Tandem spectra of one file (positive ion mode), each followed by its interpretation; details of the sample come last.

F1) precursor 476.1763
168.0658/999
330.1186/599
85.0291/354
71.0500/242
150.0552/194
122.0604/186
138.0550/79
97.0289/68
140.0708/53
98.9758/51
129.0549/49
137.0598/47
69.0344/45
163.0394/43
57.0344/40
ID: Composition C20H30NO12+; not identified further. Energy setting: 27.5.
Peaks:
  m/z 57.0344 C3H5O+
  m/z 69.0344 C4H5O+
  m/z 71.0500 C4H7O+
  m/z 85.0291 C4H5O2+
  m/z 97.0289 C5H5O2+
  m/z 122.0604 C7H8NO+
  m/z 129.0549 C6H9O3+
  m/z 137.0598 C8H9O2+
  m/z 138.0550 C7H8NO2+
  m/z 140.0708 C7H10NO2+
  m/z 150.0552 C8H8NO2+
  m/z 163.0394 C9H7O3+
  m/z 168.0658 C8H10NO3+
  m/z 330.1186 C14H20NO8+ loss of C6H10O4

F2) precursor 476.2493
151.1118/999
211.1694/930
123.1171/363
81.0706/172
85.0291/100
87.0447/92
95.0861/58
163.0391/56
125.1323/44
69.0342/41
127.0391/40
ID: C22H38NO10+; most likely C22H34O10 as [M+NH4]+. No structure assigned. Energy setting: 27.5.
Peaks:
  m/z 69.0342 C4H5O+
  m/z 81.0706 C6H9+
  m/z 85.0291 C4H5O2+
  m/z 87.0447 C4H7O2+
  m/z 95.0861 C7H11+
  m/z 123.1171 C9H15+
  m/z 125.1323 C9H17+
  m/z 127.0391 C6H7O3+
  m/z 151.1118 C10H15O+
  m/z 163.0391 C9H7O3+
  m/z 211.1694 C13H23O2+

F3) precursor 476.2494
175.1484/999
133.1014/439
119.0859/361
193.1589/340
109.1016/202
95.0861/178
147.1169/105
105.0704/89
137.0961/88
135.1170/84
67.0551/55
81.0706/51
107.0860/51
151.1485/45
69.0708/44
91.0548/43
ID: C22H38NO10+; most likely C22H34O10 as [M+NH4]+. No structure assigned. Energy setting: 27.5.
Possible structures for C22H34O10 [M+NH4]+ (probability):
  CC1=CC(=O)CC(C)(C)C1CCC(C)OC1OC(COC(=O)CC(=O)O)C(O)C(O)C1O (26%)
  none of these (74%)
Peaks:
  m/z 67.0551 C5H7+
  m/z 69.0708 C5H9+
  m/z 81.0706 C6H9+
  m/z 91.0548 C7H7+
  m/z 95.0861 C7H11+
  m/z 105.0704 C8H9+
  m/z 107.0860 C8H11+
  m/z 109.1016 C8H13+
  m/z 119.0859 C9H11+
  m/z 133.1014 C10H13+
  m/z 135.1170 C10H15+
  m/z 137.0961 C9H13O+
  m/z 147.1169 C11H15+
  m/z 151.1485 C11H19+
  m/z 175.1484 C13H19+
  m/z 193.1589 C13H21O+

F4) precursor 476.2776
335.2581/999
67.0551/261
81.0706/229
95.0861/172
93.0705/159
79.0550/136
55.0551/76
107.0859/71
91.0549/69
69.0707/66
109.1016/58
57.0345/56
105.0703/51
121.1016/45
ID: lysophosphatidylethanolamine; LPE 18:3; C23H42NO7P; [M+H]+. Energy setting: 27.5.
Peaks:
  m/z 55.0551 C4H7+
  m/z 57.0345 C3H5O+
  m/z 67.0551 C5H7+
  m/z 69.0707 C5H9+
  m/z 79.0550 C6H7+
  m/z 81.0706 C6H9+
  m/z 91.0549 C7H7+
  m/z 93.0705 C7H9+
  m/z 95.0861 C7H11+
  m/z 105.0703 C8H9+
  m/z 107.0859 C8H11+
  m/z 109.1016 C8H13+
  m/z 121.1016 C9H13+
  m/z 335.2581 C21H35O3+ loss of C2H8NO4P

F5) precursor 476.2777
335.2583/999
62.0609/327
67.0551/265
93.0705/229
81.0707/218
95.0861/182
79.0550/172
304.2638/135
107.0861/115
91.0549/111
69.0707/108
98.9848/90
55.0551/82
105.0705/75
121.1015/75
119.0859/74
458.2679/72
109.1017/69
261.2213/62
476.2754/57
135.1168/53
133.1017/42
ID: LPE 18:3, C23H42NO7P, [M+H]+; lysophosphatidylethanolamine by its class-specific fragments. The chain is known only by its carbons and double bonds. Energy setting: 27.5.
Peaks:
  m/z 55.0551 C4H7+
  m/z 62.0609 C2H8NO+
  m/z 67.0551 C5H7+
  m/z 69.0707 C5H9+
  m/z 79.0550 C6H7+
  m/z 81.0707 C6H9+
  m/z 91.0549 C7H7+
  m/z 93.0705 C7H9+
  m/z 95.0861 C7H11+
  m/z 98.9848 H4O4P+
  m/z 105.0705 C8H9+
  m/z 107.0861 C8H11+
  m/z 109.1017 C8H13+
  m/z 119.0859 C9H11+
  m/z 121.1015 C9H13+
  m/z 133.1017 C10H13+
  m/z 135.1168 C10H15+
  m/z 261.2213 C18H29O+
  m/z 304.2638 C20H34NO+ loss of C3H9O6P
  m/z 335.2583 C21H35O3+ loss of C2H8NO4P
  m/z 458.2679 C23H41NO6P+ loss of H2O
  m/z 476.2754 C23H43NO7P+ precursor

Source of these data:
Organism listed for the study: Forsythia viridissima
MS platform: Q Exactive
Title: Reference metabolome of Forsythia viridissima, several tissues, redundant spectra removed
